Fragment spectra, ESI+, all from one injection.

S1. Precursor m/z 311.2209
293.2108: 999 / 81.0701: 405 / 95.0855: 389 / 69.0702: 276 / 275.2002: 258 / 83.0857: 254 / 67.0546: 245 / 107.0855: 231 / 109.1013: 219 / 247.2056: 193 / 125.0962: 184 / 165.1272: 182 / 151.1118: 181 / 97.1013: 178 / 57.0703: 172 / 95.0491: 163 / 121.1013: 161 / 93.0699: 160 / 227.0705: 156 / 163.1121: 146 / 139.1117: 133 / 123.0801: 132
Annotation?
Composition C18H31O4+; not identified further. (p = 1.00). Retention time: 353 s.
Fragment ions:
57.0703 C4H9+
67.0546 C5H7+
69.0702 C5H9+
81.0701 C6H9+
83.0857 C6H11+
93.0699 C7H9+
95.0491 C6H7O+
95.0855 C7H11+
97.1013 C7H13+
107.0855 C8H11+
109.1013 C8H13+
121.1013 C9H13+ (C9H18O4 lost)
123.0801 C8H11O+ (C10H20O3 lost)
125.0962 C8H13O+ (C10H18O3 lost)
139.1117 C9H15O+ (C9H16O3 lost)
151.1118 C10H15O+ (C8H16O3 lost)
163.1121 C11H15O+ (C7H16O3 lost)
165.1272 C11H17O+ (C7H14O3 lost)
247.2056 C17H27O+ (CH2O2 + H2O lost)
275.2002 C18H27O2+ (2 H2O lost)
293.2108 C18H29O3+ (H2O lost)

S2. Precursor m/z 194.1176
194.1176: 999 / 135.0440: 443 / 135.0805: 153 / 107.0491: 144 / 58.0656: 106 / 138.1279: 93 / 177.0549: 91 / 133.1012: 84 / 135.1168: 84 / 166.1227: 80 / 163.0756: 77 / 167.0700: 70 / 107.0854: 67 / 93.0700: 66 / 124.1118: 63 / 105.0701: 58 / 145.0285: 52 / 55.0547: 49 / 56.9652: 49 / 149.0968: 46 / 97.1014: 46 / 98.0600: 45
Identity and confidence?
Composition C11H16NO2+; not identified further. (p = 1.00). Retention time: 170 s.
Fragment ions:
55.0547 C4H7+ (C7H9NO2 lost)
58.0656 C3H8N+ (C8H8O2 lost)
93.0700 C7H9+ (C4H7NO2 lost)
97.1014 C7H13+ (C4H3NO2 lost)
98.0600 C5H8NO+ (C6H8O lost)
105.0701 C8H9+ (C3H7NO2 lost)
107.0491 C7H7O+ (C4H9NO lost)
107.0854 C8H11+ (C3H5NO2 lost)
124.1118 C8H14N+ (C3H2O2 lost)
133.1012 C10H13+ (CH3NO2 lost)
135.0440 C8H7O2+ (C3H9N lost)
135.0805 C9H11O+ (C2H5NO lost)
135.1168 C10H15+ (CHNO2 lost)
138.1279 C9H16N+ (C2O2 lost)
149.0968 C10H13O+ (CH3NO lost)
163.0756 C10H11O2+ (CH5N lost)
166.1227 C10H16NO+ (CO lost)
194.1176 C11H16NO2+ (precursor)
Possible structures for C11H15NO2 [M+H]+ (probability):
14% 3,4-Methylenedioxy-N-methylamphetamine (MDMA), CNC(C)Cc1ccc2c(c1)OCO2
86% none of these

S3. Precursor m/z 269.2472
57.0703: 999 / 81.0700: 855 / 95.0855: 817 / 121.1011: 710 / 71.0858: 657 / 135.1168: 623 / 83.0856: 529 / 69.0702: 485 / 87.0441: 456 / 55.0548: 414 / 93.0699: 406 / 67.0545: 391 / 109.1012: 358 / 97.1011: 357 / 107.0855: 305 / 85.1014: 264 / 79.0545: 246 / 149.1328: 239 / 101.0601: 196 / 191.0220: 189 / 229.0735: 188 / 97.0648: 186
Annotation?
Composition C17H33O2+; not identified further. (p = 1.00). Retention time: 441 s.
Fragment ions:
55.0548 C4H7+
57.0703 C4H9+
67.0545 C5H7+
69.0702 C5H9+
71.0858 C5H11+ (C12H22O2 lost)
79.0545 C6H7+ (C11H26O2 lost)
81.0700 C6H9+ (C11H24O2 lost)
83.0856 C6H11+ (C11H22O2 lost)
85.1014 C6H13+ (C11H20O2 lost)
87.0441 C4H7O2+ (C13H26 lost)
93.0699 C7H9+ (C10H24O2 lost)
95.0855 C7H11+ (C10H22O2 lost)
97.0648 C6H9O+ (C11H24O lost)
97.1011 C7H13+ (C10H20O2 lost)
101.0601 C5H9O2+ (C12H24 lost)
107.0855 C8H11+ (C9H22O2 lost)
109.1012 C8H13+ (C9H20O2 lost)
121.1011 C9H13+ (C8H20O2 lost)
135.1168 C10H15+ (C7H18O2 lost)

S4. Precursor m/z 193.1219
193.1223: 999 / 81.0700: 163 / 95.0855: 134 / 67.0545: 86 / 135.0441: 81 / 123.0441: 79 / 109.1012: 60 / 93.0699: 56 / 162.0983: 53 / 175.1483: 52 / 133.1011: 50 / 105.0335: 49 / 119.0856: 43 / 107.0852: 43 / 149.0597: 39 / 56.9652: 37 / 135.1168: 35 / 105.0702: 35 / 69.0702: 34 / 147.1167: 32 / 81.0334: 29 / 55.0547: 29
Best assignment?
Composition C12H17O2+; not identified further. (p = 1.00). Retention time: 367 s.
Fragment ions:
55.0547 C4H7+ (C8H10O2 lost)
67.0545 C5H7+ (C7H10O2 lost)
69.0702 C5H9+ (C7H8O2 lost)
81.0334 C5H5O+ (C7H12O lost)
81.0700 C6H9+ (C6H8O2 lost)
93.0699 C7H9+ (C5H8O2 lost)
95.0855 C7H11+ (C5H6O2 lost)
105.0335 C7H5O+ (C5H12O lost)
105.0702 C8H9+ (C4H8O2 lost)
107.0852 C8H11+ (C4H6O2 lost)
109.1012 C8H13+ (C4H4O2 lost)
119.0856 C9H11+ (C3H6O2 lost)
123.0441 C7H7O2+ (C5H10 lost)
133.1011 C10H13+ (C2H4O2 lost)
135.0441 C8H7O2+ (C4H10 lost)
135.1168 C10H15+ (C2H2O2 lost)
147.1167 C11H15+ (CH2O2 lost)
149.0597 C9H9O2+ (C3H8 lost)
193.1223 C12H17O2+ (precursor)
Possible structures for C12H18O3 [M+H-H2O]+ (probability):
23% Jasmonic acid, CCC=CCC1C(=O)CCC1CC(=O)O
11% 5-(2-hydroxyoctylidene)furan-2-one, CCCCCCC(O)C=C1C=CC(=O)O1
7% 2-furan-octanoic acid, O=C(O)CCCCCCCc1ccco1
3% Dihydro-3-(2-octenyl)-2,5-furandione, CCCCCC=CCC1CC(=O)OC1=O
56% none of these

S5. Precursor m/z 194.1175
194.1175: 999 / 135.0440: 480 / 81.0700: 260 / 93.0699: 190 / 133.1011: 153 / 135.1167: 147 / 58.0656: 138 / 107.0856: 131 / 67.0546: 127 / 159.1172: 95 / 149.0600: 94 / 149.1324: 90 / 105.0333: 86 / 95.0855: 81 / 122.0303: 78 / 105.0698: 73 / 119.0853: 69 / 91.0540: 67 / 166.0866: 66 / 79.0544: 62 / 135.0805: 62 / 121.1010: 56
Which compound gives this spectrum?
Composition C11H16NO2+; not identified further. (p = 0.99). Retention time: 290 s.
Fragment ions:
58.0656 C3H8N+ (C8H8O2 lost)
67.0546 C5H7+ (C6H9NO2 lost)
79.0544 C6H7+ (C5H9NO2 lost)
81.0700 C6H9+ (C5H7NO2 lost)
91.0540 C7H7+ (C4H9NO2 lost)
93.0699 C7H9+ (C4H7NO2 lost)
95.0855 C7H11+ (C4H5NO2 lost)
105.0333 C7H5O+ (C4H11NO lost)
105.0698 C8H9+ (C3H7NO2 lost)
107.0856 C8H11+ (C3H5NO2 lost)
119.0853 C9H11+ (C2H5NO2 lost)
121.1010 C9H13+ (C2H3NO2 lost)
133.1011 C10H13+ (CH3NO2 lost)
135.0440 C8H7O2+ (C3H9N lost)
135.0805 C9H11O+ (C2H5NO lost)
135.1167 C10H15+ (CHNO2 lost)
149.0600 C9H9O2+ (C2H7N lost)
166.0866 C9H12NO2+ (C2H4 lost)
194.1175 C11H16NO2+ (precursor)

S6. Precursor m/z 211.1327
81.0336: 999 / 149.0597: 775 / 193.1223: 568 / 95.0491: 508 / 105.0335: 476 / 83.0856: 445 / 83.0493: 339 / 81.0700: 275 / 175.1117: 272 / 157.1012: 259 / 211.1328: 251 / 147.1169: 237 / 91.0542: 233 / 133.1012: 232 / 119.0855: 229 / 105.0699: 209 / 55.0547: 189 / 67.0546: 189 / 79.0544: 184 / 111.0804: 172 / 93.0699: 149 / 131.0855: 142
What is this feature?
Composition C12H19O3+; not identified further. (p = 1.00). Retention time: 279 s.
Fragment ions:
55.0547 C4H7+ (C8H12O3 lost)
67.0546 C5H7+ (C7H12O3 lost)
79.0544 C6H7+ (C6H12O3 lost)
81.0336 C5H5O+ (C7H14O2 lost)
81.0700 C6H9+ (C6H10O3 lost)
83.0493 C5H7O+ (C7H12O2 lost)
83.0856 C6H11+ (C6H8O3 lost)
91.0542 C7H7+ (C5H12O3 lost)
93.0699 C7H9+ (C5H10O3 lost)
95.0491 C6H7O+ (C6H12O2 lost)
105.0335 C7H5O+ (C5H14O2 lost)
105.0699 C8H9+ (C4H10O3 lost)
111.0804 C7H11O+ (C5H8O2 lost)
119.0855 C9H11+ (C3H8O3 lost)
131.0855 C10H11+ (C2H8O3 lost)
133.1012 C10H13+ (C2H6O3 lost)
147.1169 C11H15+ (CH2O2 + H2O lost)
149.0597 C9H9O2+ (C3H10O lost)
157.1012 C12H13+ (3 H2O lost)
175.1117 C12H15O+ (2 H2O lost)
193.1223 C12H17O2+ (H2O lost)
211.1328 C12H19O3+ (precursor)

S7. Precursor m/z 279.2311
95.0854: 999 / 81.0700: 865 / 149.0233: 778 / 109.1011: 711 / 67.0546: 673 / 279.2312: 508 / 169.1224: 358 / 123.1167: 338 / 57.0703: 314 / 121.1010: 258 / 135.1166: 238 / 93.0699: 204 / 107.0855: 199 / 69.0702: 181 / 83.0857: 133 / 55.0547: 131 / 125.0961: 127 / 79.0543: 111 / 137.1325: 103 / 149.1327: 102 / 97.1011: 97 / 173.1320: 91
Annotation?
Composition C18H31O2+; not identified further. Likely class: Fatty Acyls. (p = 1.00). Retention time: 401 s.
Fragment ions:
55.0547 C4H7+
57.0703 C4H9+
67.0546 C5H7+
69.0702 C5H9+
79.0543 C6H7+
81.0700 C6H9+ (C12H22O2 lost)
83.0857 C6H11+ (C12H20O2 lost)
93.0699 C7H9+ (C11H22O2 lost)
95.0854 C7H11+ (C11H20O2 lost)
97.1011 C7H13+ (C11H18O2 lost)
107.0855 C8H11+ (C10H20O2 lost)
109.1011 C8H13+ (C10H18O2 lost)
121.1010 C9H13+ (C9H18O2 lost)
123.1167 C9H15+ (C9H16O2 lost)
125.0961 C8H13O+ (C10H18O lost)
135.1166 C10H15+ (C8H16O2 lost)
137.1325 C10H17+ (C8H14O2 lost)
149.1327 C11H17+ (C7H14O2 lost)
169.1224 C10H17O2+ (C8H14 lost)
279.2312 C18H31O2+ (precursor)

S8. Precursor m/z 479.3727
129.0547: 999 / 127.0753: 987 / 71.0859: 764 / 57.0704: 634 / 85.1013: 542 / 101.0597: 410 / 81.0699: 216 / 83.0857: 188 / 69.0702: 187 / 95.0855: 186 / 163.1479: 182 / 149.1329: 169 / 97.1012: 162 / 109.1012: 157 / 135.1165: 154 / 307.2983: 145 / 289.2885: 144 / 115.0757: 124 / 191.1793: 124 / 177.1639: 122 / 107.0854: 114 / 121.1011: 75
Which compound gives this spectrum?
Formula C29H50O5 ([M+H]+), rings plus double bonds: 5. No structure assigned. Retention time: 544 s.
Fragment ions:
57.0704 C4H9+
69.0702 C5H9+
71.0859 C5H11+
81.0699 C6H9+
83.0857 C6H11+
85.1013 C6H13+
95.0855 C7H11+
97.1012 C7H13+
101.0597 C5H9O2+
107.0854 C8H11+
109.1012 C8H13+
115.0757 C6H11O2+
121.1011 C9H13+
127.0753 C7H11O2+
129.0547 C6H9O3+
135.1165 C10H15+
149.1329 C11H17+
163.1479 C12H19+
177.1639 C13H21+
191.1793 C14H23+
289.2885 C21H37+ (C8H14O5 lost)
307.2983 C21H39O+ (C8H12O4 lost)

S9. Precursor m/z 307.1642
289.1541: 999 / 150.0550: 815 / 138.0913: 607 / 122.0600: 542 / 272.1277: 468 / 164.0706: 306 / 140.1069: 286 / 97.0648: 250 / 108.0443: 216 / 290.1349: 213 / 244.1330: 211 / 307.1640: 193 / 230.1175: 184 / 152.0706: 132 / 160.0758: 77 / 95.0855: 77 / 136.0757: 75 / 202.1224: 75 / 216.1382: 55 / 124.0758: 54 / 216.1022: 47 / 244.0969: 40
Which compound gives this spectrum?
Composition C16H23N2O4+; not identified further. (p = 0.98). Retention time: 212 s.
Fragment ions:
95.0855 C7H11+
97.0648 C6H9O+
108.0443 C6H6NO+ (C10H17NO3 lost)
122.0600 C7H8NO+ (C9H15NO3 lost)
124.0758 C7H10NO+ (C9H13NO3 lost)
136.0757 C8H10NO+ (C8H13NO3 lost)
138.0913 C8H12NO+ (C8H11NO3 lost)
140.1069 C8H14NO+ (C8H9NO3 lost)
150.0550 C8H8NO2+ (C8H15NO2 lost)
152.0706 C8H10NO2+ (C8H13NO2 lost)
160.0758 C10H10NO+ (C6H13NO3 lost)
164.0706 C9H10NO2+ (C7H13NO2 lost)
202.1224 C13H16NO+ (C3H7NO3 lost)
216.1022 C13H14NO2+ (C3H9NO2 lost)
216.1382 C14H18NO+ (C2H5NO3 lost)
230.1175 C14H16NO2+ (C2H7NO2 lost)
244.0969 C14H14NO3+ (C2H9NO lost)
244.1330 C15H18NO2+ (CH5NO2 lost)
272.1277 C16H18NO3+ (H2O + NH3 lost)
289.1541 C16H21N2O3+ (H2O lost)
307.1640 C16H23N2O4+ (precursor)

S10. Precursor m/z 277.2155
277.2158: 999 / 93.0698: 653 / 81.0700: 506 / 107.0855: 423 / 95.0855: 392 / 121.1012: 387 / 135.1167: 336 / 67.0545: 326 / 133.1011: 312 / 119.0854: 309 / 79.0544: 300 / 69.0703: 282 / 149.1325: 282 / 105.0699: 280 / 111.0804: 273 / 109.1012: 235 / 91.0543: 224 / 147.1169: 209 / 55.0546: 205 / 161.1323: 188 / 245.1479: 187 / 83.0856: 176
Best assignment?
Composition C18H29O2+; not identified further. (p = 1.00). Retention time: 335 s.
Fragment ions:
55.0546 C4H7+
67.0545 C5H7+
69.0703 C5H9+
79.0544 C6H7+ (C12H22O2 lost)
81.0700 C6H9+ (C12H20O2 lost)
83.0856 C6H11+ (C12H18O2 lost)
91.0543 C7H7+ (C11H22O2 lost)
93.0698 C7H9+ (C11H20O2 lost)
95.0855 C7H11+ (C11H18O2 lost)
105.0699 C8H9+ (C10H20O2 lost)
107.0855 C8H11+ (C10H18O2 lost)
109.1012 C8H13+ (C10H16O2 lost)
111.0804 C7H11O+ (C11H18O lost)
119.0854 C9H11+ (C9H18O2 lost)
121.1012 C9H13+ (C9H16O2 lost)
133.1011 C10H13+ (C8H16O2 lost)
135.1167 C10H15+ (C8H14O2 lost)
147.1169 C11H15+ (C7H14O2 lost)
149.1325 C11H17+ (C7H12O2 lost)
161.1323 C12H17+ (C6H12O2 lost)
277.2158 C18H29O2+ (precursor)

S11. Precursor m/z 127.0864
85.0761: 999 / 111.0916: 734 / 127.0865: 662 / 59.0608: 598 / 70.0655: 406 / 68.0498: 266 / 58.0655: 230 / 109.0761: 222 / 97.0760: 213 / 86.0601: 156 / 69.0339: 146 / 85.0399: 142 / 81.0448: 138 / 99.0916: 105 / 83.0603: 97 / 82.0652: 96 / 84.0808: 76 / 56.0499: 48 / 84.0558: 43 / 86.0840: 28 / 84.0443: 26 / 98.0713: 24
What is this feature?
C6H11N2O+; most likely C6H10N2O as [M+H]+. No structure assigned. (p = 0.83). Retention time: 566 s.
Fragment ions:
56.0499 C3H6N+ (C3H5NO lost)
58.0655 C3H8N+ (C3H3NO lost)
59.0608 C2H7N2+ (C4H4O lost)
68.0498 C4H6N+ (C2H5NO lost)
69.0339 C4H5O+ (C2H6N2 lost)
70.0655 C4H8N+ (C2H3NO lost)
81.0448 C4H5N2+ (C2H6O lost)
82.0652 C5H8N+ (CH3NO lost)
83.0603 C4H7N2+ (C2H4O lost)
84.0808 C5H10N+ (HNCO lost)
85.0399 C3H5N2O+ (C3H6 lost)
85.0761 C4H9N2+ (C2H2O lost)
86.0601 C4H8NO+ (C2H3N lost)
97.0760 C5H9N2+ (CH2O lost)
99.0916 C5H11N2+ (CO lost)
109.0761 C6H9N2+ (H2O lost)
127.0865 C6H11N2O+ (precursor)

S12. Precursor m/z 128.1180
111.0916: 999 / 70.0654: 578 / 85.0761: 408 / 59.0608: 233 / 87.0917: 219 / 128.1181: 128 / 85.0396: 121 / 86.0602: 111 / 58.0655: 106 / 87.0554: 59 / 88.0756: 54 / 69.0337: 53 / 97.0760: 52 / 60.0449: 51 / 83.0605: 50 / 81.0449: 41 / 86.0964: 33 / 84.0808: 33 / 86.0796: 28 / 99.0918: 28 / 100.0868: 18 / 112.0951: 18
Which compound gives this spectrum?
Composition C6H14N3+; not identified further. (p = 1.00). Retention time: 568 s.
Fragment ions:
58.0655 C3H8N+ (C3H6N2 lost)
59.0608 C2H7N2+ (C4H7N lost)
70.0654 C4H8N+ (C2H6N2 lost)
83.0605 C4H7N2+ (C2H7N lost)
85.0761 C4H9N2+ (C2H5N lost)
87.0917 C4H11N2+ (C2H3N lost)
97.0760 C5H9N2+ (CH5N lost)
111.0916 C6H11N2+ (NH3 lost)
128.1181 C6H14N3+ (precursor)

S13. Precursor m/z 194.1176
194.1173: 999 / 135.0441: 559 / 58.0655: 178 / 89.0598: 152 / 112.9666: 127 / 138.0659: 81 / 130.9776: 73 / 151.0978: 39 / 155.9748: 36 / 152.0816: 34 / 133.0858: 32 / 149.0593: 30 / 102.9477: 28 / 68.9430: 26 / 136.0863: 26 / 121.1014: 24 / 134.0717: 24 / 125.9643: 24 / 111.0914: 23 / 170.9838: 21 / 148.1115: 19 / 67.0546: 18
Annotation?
Composition C11H16NO2+; not identified further. (p = 0.97). Retention time: 487 s.
Fragment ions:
58.0655 C3H8N+ (C8H8O2 lost)
121.1014 C9H13+ (C2H3NO2 lost)
135.0441 C8H7O2+ (C3H9N lost)
149.0593 C9H9O2+ (C2H7N lost)
194.1173 C11H16NO2+ (precursor)

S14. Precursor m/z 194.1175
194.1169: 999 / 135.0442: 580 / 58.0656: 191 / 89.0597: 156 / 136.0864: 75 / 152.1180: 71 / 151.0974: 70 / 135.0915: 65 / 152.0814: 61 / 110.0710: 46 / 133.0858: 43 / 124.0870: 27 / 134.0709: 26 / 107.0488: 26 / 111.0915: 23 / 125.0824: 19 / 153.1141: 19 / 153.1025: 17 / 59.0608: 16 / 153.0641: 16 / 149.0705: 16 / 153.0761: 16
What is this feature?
Composition C11H16NO2+; not identified further. (p = 1.00). Retention time: 548 s.
Fragment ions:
58.0656 C3H8N+ (C8H8O2 lost)
107.0488 C7H7O+ (C4H9NO lost)
135.0442 C8H7O2+ (C3H9N lost)
194.1169 C11H16NO2+ (precursor)
Possible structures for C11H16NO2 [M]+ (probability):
41% (4-carboxyphenyl)methyl-trimethylazanium, C[N+](C)(C)Cc1ccc(C(=O)O)cc1
59% none of these

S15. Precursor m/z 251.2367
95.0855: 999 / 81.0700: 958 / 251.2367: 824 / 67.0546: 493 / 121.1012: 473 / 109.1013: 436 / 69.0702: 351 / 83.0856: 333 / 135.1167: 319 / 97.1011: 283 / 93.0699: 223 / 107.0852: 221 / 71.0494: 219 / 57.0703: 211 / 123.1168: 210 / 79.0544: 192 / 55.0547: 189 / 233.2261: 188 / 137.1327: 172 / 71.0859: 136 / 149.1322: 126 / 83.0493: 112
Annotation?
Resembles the [M+H-H2O]+ spectrum of FA 18:1 (m/z 265.2526); the precursor differs by -CH2. That gives C17H31O+. Retention time: 444 s.
Fragment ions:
55.0547 C4H7+ (C13H24O lost)
57.0703 C4H9+ (C13H22O lost)
67.0546 C5H7+ (C12H24O lost)
69.0702 C5H9+ (C12H22O lost)
71.0494 C4H7O+ (C13H24 lost)
71.0859 C5H11+ (C12H20O lost)
79.0544 C6H7+ (C11H24O lost)
81.0700 C6H9+ (C11H22O lost)
83.0493 C5H7O+ (C12H24 lost)
83.0856 C6H11+ (C11H20O lost)
93.0699 C7H9+ (C10H22O lost)
95.0855 C7H11+ (C10H20O lost)
97.1011 C7H13+ (C10H18O lost)
107.0852 C8H11+ (C9H20O lost)
109.1013 C8H13+ (C9H18O lost)
121.1012 C9H13+ (C8H18O lost)
123.1168 C9H15+ (C8H16O lost)
135.1167 C10H15+ (C7H16O lost)
137.1327 C10H17+ (C7H14O lost)
149.1322 C11H17+ (C6H14O lost)
233.2261 C17H29+ (H2O lost)
251.2367 C17H31O+ (precursor)

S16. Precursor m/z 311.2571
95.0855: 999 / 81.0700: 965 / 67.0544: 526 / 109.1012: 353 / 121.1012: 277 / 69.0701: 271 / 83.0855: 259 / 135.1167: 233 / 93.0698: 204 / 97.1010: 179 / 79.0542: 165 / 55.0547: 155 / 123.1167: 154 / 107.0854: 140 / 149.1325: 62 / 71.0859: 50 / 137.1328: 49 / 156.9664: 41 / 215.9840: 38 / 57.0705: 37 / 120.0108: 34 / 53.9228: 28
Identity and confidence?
Composition C19H35O3+; not identified further. Likely class: Fatty Acyls. (p = 1.00). Retention time: 504 s.
Fragment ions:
55.0547 C4H7+
67.0544 C5H7+
69.0701 C5H9+
71.0859 C5H11+
79.0542 C6H7+
81.0700 C6H9+
83.0855 C6H11+
93.0698 C7H9+
95.0855 C7H11+
97.1010 C7H13+
107.0854 C8H11+
109.1012 C8H13+
121.1012 C9H13+ (C10H22O3 lost)
123.1167 C9H15+ (C10H20O3 lost)
135.1167 C10H15+ (C9H20O3 lost)
137.1328 C10H17+ (C9H18O3 lost)
149.1325 C11H17+ (C8H18O3 lost)

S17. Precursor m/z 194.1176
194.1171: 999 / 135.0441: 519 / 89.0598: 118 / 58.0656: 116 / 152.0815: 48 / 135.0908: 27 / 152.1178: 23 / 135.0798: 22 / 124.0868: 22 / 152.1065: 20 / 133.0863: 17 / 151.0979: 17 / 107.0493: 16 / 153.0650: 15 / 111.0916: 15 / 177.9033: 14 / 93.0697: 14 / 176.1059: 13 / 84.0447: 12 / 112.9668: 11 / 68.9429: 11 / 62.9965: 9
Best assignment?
Composition C11H16NO2+; not identified further. (p = 1.00). Retention time: 517 s.
Fragment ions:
58.0656 C3H8N+ (C8H8O2 lost)
135.0441 C8H7O2+ (C3H9N lost)
135.0798 C9H11O+ (C2H5NO lost)
194.1171 C11H16NO2+ (precursor)
Possible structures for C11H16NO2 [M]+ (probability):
41% (4-carboxyphenyl)methyl-trimethylazanium, C[N+](C)(C)Cc1ccc(C(=O)O)cc1
59% none of these

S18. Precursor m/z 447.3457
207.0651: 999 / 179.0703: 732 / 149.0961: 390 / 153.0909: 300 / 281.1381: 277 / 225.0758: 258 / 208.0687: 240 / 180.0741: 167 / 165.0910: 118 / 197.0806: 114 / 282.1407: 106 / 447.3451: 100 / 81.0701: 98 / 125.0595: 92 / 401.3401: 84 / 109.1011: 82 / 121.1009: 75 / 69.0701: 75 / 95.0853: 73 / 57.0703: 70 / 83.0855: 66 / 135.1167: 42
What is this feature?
Ion formula probably C28H47O4+. (p = 0.73). Retention time: 433 s.
Fragment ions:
57.0703 C4H9+
69.0701 C5H9+
81.0701 C6H9+
83.0855 C6H11+
95.0853 C7H11+
109.1011 C8H13+
121.1009 C9H13+
125.0595 C7H9O2+
135.1167 C10H15+
149.0961 C10H13O+
153.0909 C9H13O2+
165.0910 C10H13O2+
179.0703 C10H11O3+
197.0806 C10H13O4+
207.0651 C11H11O4+
401.3401 C27H45O2+ (CH2O2 lost)
447.3451 C28H47O4+ (precursor)

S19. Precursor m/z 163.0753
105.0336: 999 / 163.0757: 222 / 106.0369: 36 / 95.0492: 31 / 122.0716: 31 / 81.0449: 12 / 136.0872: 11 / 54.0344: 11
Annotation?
Composition C10H11O2+; not identified further. (p = 1.00). Retention time: 519 s.
Fragment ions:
105.0336 C7H5O+ (C3H6O lost)
163.0757 C10H11O2+ (precursor)
Possible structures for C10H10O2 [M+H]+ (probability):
48% Benzoylacetone, CC(=O)CC(=O)c1ccccc1
10% Allyl benzoate, C=CCOC(=O)c1ccccc1
42% none of these

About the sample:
Source: Homo sapiens
MS platform: Q Exactive
Preparation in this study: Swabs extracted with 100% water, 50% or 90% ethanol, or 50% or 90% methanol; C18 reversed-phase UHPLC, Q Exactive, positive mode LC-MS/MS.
Method: C18 RP-UHPLC Q Exactive positive
Material: feces
Dose: 10 mg feces
Title: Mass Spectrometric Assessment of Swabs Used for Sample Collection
